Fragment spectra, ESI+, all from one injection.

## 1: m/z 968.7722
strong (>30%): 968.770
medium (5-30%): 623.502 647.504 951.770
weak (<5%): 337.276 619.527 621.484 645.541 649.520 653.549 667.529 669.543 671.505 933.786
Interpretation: Composition C63H102NO6+; not identified further. Observed at 584 s.
Peaks:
  337.276 C21H37O3+
  621.484 C41H65O4+
  623.502 C41H67O4+
  647.504 C43H67O4+
  649.520 C43H69O4+
  653.549 C43H73O4+
  667.529 C43H71O5+
  669.543 C43H73O5+
  671.505 C45H67O4+
  951.770 C63H101NO5+•
  968.770 C63H102NO6+ (precursor)

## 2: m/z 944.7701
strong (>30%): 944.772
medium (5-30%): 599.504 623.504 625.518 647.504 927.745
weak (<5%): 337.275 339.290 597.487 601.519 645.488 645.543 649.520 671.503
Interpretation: [M+NH4]+ of TG 58:10, C61H98O6 (rule-based lipid annotation). Observed at 594 s.
Peaks:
  337.275 C21H37O3+
  339.290 C21H39O3+
  597.487 C39H65O4+
  599.504 C39H67O4+
  601.519 C39H69O4+
  623.504 C41H67O4+
  625.518 C41H69O4+
  645.488 C43H65O4+
  645.543 C41H73O5+
  647.504 C43H67O4+
  649.520 C43H69O4+
  671.503 C45H67O4+
  927.745 C61H99O6+
  944.772 C61H102NO6+ (precursor)

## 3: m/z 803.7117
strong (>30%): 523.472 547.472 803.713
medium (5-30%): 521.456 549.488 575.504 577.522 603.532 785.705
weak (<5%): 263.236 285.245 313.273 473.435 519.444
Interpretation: Likely formula C51H94O6 ([M+H]+, ion C51H95O6+). Observed at 602 s.
Peaks:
  285.245 C17H33O3+
  313.273 C19H37O3+
  519.444 C33H59O4+
  521.456 C33H61O4+
  523.472 C33H63O4+
  547.472 C35H63O4+
  549.488 C35H65O4+
  575.504 C37H67O4+
  577.522 C37H69O4+
  603.532 C39H71O4+
  785.705 C51H93O5+
  803.713 C51H95O6+ (precursor)

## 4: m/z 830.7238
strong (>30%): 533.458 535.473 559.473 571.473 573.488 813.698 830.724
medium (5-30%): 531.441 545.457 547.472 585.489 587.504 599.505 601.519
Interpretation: [M+NH4]+ of TG 49:4, C52H92O6 (rule-based lipid annotation). Observed at 586 s.
Peaks:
  531.441 C34H59O4+
  533.458 C34H61O4+
  535.473 C34H63O4+
  545.457 C35H61O4+
  547.472 C35H63O4+
  559.473 C36H63O4+
  571.473 C37H63O4+
  573.488 C37H65O4+
  585.489 C38H65O4+
  587.504 C38H67O4+
  599.505 C39H67O4+
  601.519 C39H69O4+
  813.698 C52H93O6+
  830.724 C52H96NO6+ (precursor)

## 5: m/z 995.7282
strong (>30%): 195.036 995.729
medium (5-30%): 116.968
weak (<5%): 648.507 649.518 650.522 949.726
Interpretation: No annotation. Observed at 592 s.

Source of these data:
Source: Homo sapiens
Method: QTOF positive mode
Material: white subcutaneous adipose tissue
Data set: Metabolomics Workbench ST000662 - GNPS - Lipidomics of hormone-sensitive lipase variants
